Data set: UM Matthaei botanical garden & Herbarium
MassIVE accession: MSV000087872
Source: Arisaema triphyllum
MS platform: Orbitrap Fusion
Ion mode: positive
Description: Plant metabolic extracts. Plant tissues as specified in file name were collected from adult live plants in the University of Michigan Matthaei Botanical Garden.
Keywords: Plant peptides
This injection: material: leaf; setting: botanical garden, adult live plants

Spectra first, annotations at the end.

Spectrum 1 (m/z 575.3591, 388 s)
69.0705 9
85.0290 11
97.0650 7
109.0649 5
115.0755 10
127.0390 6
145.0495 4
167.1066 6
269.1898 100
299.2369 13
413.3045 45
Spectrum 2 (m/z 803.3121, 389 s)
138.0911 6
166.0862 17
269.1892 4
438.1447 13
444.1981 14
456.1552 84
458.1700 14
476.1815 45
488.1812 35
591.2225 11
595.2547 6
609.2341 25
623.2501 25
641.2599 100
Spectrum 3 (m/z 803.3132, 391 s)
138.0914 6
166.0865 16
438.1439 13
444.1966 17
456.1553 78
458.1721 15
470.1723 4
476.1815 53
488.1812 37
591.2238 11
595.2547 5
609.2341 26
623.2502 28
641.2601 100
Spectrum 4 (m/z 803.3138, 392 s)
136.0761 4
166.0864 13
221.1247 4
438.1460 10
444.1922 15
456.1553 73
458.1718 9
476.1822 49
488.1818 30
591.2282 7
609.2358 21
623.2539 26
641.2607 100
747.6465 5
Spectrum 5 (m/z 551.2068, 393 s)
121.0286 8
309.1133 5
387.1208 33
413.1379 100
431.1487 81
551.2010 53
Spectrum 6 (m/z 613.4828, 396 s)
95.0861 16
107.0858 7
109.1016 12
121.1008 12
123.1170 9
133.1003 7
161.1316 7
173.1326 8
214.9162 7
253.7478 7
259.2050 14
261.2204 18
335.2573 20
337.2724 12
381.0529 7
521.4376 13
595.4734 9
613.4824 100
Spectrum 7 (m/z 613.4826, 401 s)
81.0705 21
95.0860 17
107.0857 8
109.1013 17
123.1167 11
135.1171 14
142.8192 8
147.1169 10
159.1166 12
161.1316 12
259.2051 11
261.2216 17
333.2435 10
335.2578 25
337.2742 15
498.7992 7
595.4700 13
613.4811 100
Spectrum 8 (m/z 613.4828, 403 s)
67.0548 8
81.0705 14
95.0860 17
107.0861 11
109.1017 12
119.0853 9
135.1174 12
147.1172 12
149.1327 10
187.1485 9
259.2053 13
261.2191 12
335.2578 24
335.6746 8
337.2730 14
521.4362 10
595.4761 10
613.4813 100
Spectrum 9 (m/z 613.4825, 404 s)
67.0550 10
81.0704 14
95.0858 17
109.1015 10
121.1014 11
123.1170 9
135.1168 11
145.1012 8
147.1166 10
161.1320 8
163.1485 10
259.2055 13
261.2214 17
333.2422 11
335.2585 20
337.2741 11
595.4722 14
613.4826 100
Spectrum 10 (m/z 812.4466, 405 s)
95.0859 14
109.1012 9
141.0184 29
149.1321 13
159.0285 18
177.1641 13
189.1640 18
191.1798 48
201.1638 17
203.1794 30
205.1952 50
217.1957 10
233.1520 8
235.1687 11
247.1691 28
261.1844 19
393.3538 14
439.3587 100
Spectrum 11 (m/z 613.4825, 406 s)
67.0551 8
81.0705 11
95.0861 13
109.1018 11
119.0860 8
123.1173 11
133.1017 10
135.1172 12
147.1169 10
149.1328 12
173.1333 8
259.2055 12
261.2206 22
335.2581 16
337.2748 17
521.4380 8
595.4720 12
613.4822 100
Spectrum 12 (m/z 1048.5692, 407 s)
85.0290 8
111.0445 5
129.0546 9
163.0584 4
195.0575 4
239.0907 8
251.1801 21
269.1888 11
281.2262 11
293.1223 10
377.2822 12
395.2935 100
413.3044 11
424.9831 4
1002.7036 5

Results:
1 (575.3591): The ion is C33H51O8+. Likely class: Steroids and steroid derivatives.
Peak formulas, by exact mass: 413.3045: C27H41O3+; 299.2369: C21H31O+; 269.1898: C19H25O+; 167.1066: C10H15O2+; 145.0495: C6H9O4+; 127.0390: C6H7O3+; 115.0755: C6H11O2+; 109.0649: C7H9O+; 97.0650: C6H9O+; 85.0290: C4H5O2+; 69.0705: C5H9+
Ranked candidates: CC1=C(CCC(C)COC2OC(CO)C(O)C(O)C2O)OC2CC3C4CCC5=CC(=O)CCC5(C)C4CCC3(C)C12 as [M+H]+: 0.08; CC(CCC1(O)OC2CC3C4CCC5=CC(=O)CCC5(C)C4CCC3(C)C2C1C)COC1OC(CO)C(O)C(O)C1O as [M+H-H2O]+: 0.04; not listed: 0.88
2 (803.3121): Ion C41H47N4O13+, likely [M+H]+ of C41H46N4O13; structure open. Likely class: Tetrapyrroles and derivatives.
Peak formulas, by exact mass: 641.2599: C35H37N4O8+; 623.2501: C35H35N4O7+; 488.1812: C27H26N3O6+; 476.1815: C26H26N3O6+; 458.1700: C26H24N3O5+; 456.1552: C26H22N3O5+; 444.1981: C19H30N3O9+; 438.1447: C26H20N3O4+; 269.1892: C19H25O+; 166.0862: C9H12NO2+; 138.0911: C8H12NO+
3 (803.3132): Ion C41H47N4O13+, likely [M+H]+ of C41H46N4O13; structure open. Likely class: Tetrapyrroles and derivatives.
Peak formulas, by exact mass: 641.2601: C35H37N4O8+; 623.2502: C35H35N4O7+; 488.1812: C27H26N3O6+; 476.1815: C26H26N3O6+; 458.1721: C26H24N3O5+; 456.1553: C26H22N3O5+; 438.1439: C26H20N3O4+; 166.0865: C9H12NO2+; 138.0914: C8H12NO+
4 (803.3138): Ion C41H47N4O13+, likely [M+H]+ of C41H46N4O13; structure open. Likely class: Tetrapyrroles and derivatives.
Peak formulas, by exact mass: 641.2607: C35H37N4O8+; 488.1818: C27H26N3O6+; 476.1822: C26H26N3O6+; 458.1718: C26H24N3O5+; 456.1553: C26H22N3O5+; 444.1922: C26H26N3O4+; 221.1247: C7H17N4O4+; 166.0864: C9H12NO2+; 136.0761: C8H10NO+
5 (551.2068): No confident match or formula.
6 (613.4828): The ion is C39H65O5+. Likely class: Glycerolipids.
Peak formulas, by exact mass: 613.4824: C39H65O5+ precursor; 595.4734: C39H63O4+ (H2O lost); 337.2724: C21H37O3+; 335.2573: C21H35O3+; 261.2204: C18H29O+; 259.2050: C18H27O+; 173.1326: C13H17+; 161.1316: C12H17+; 133.1003: C10H13+; 123.1170: C9H15+; 121.1008: C9H13+; 109.1016: C8H13+; 107.0858: C8H11+; 95.0861: C7H11+
7 (613.4826): The ion is C39H65O5+. Likely class: Glycerolipids.
Peak formulas, by exact mass: 613.4811: C39H65O5+ precursor; 595.4700: C39H63O4+ (H2O lost); 337.2742: C21H37O3+; 335.2578: C21H35O3+; 333.2435: C21H33O3+; 261.2216: C18H29O+; 259.2051: C18H27O+; 161.1316: C12H17+; 159.1166: C12H15+; 147.1169: C11H15+; 135.1171: C10H15+; 123.1167: C9H15+; 109.1013: C8H13+; 107.0857: C8H11+; 95.0860: C7H11+; 81.0705: C6H9+
8 (613.4828): The ion is C39H65O5+. Likely class: Glycerolipids. Estimated probability 1.00.
Peak formulas, by exact mass: 613.4813: C39H65O5+ precursor; 521.4362: C36H57O2+ (C3H8O3 lost); 337.2730: C21H37O3+; 335.2578: C21H35O3+; 259.2053: C18H27O+; 187.1485: C14H19+; 149.1327: C11H17+; 147.1172: C11H15+; 135.1174: C10H15+; 119.0853: C9H11+; 109.1017: C8H13+; 107.0861: C8H11+; 95.0860: C7H11+; 81.0705: C6H9+; 67.0548: C5H7+
9 (613.4825): The ion is C39H65O5+. Likely class: Glycerolipids.
Peak formulas, by exact mass: 613.4826: C39H65O5+ precursor; 595.4722: C39H63O4+ (H2O lost); 337.2741: C21H37O3+; 335.2585: C21H35O3+; 333.2422: C21H33O3+; 261.2214: C18H29O+; 259.2055: C18H27O+; 163.1485: C12H19+; 161.1320: C12H17+; 147.1166: C11H15+; 145.1012: C11H13+; 135.1168: C10H15+; 123.1170: C9H15+; 121.1014: C9H13+; 109.1015: C8H13+; 95.0858: C7H11+; 81.0704: C6H9+; 67.0550: C5H7+
10 (812.4466): Ion C41H66NO15+, likely [M+NH4]+ of C41H62O15; structure open. Likely class: Prenol lipids.
Peak formulas, by exact mass: 439.3587: C30H47O2+; 261.1844: C17H25O2+; 247.1691: C16H23O2+; 235.1687: C15H23O2+; 217.1957: C16H25+; 205.1952: C15H25+; 203.1794: C15H23+; 201.1638: C15H21+; 191.1798: C14H23+; 189.1640: C14H21+; 177.1641: C13H21+; 159.0285: C6H7O5+; 149.1321: C11H17+; 141.0184: C6H5O4+; 109.1012: C8H13+; 95.0859: C7H11+
Ranked candidates for C41H62O15 [M+NH4]+: Betavulgaroside IV, CC1(C)CCC2(C(=O)O)CCC3(C)C(=CCC4C5(C)CCC(OC6OC(C(=O)O)C(O)C(OC(OCC(=O)O)C(O)C(=O)O)C6O)C(C)(C)C5CCC43C)C2C1: 0.43; CC1C(OC2OC(C(=O)O)C(O)C(O)C2OC2OC(C(=O)O)C(O)C(O)C2O)CCC2(C)C1CCC1(C)C2CC=C2C3CC(C)(C(=O)O)CCC3(C)CCC21C: 0.07; not listed: 0.50
11 (613.4825): Ion C39H65O5+, likely [M+H]+ of C39H64O5; structure open. Likely class: Glycerolipids.
Peak formulas, by exact mass: 613.4822: C39H65O5+ precursor; 595.4720: C39H63O4+ (H2O lost); 337.2748: C21H37O3+; 335.2581: C21H35O3+; 261.2206: C18H29O+; 259.2055: C18H27O+; 173.1333: C13H17+; 149.1328: C11H17+; 147.1169: C11H15+; 135.1172: C10H15+; 133.1017: C10H13+; 123.1173: C9H15+; 119.0860: C9H11+; 109.1018: C8H13+; 95.0861: C7H11+; 81.0705: C6H9+; 67.0551: C5H7+
12 (1048.5692): Ion C51H86NO21+, likely [M+NH4]+ of C51H82O21; structure open. Likely class: Steroids and steroid derivatives.
Peak formulas, by exact mass: 424.9831: C12H9O17+; 413.3044: C27H41O3+; 395.2935: C27H39O2+; 293.1223: C12H21O8+; 281.2262: C21H29+; 251.1801: C19H23+; 239.0907: C12H15O5+; 129.0546: C6H9O3+; 111.0445: C6H7O2+; 85.0290: C4H5O2+
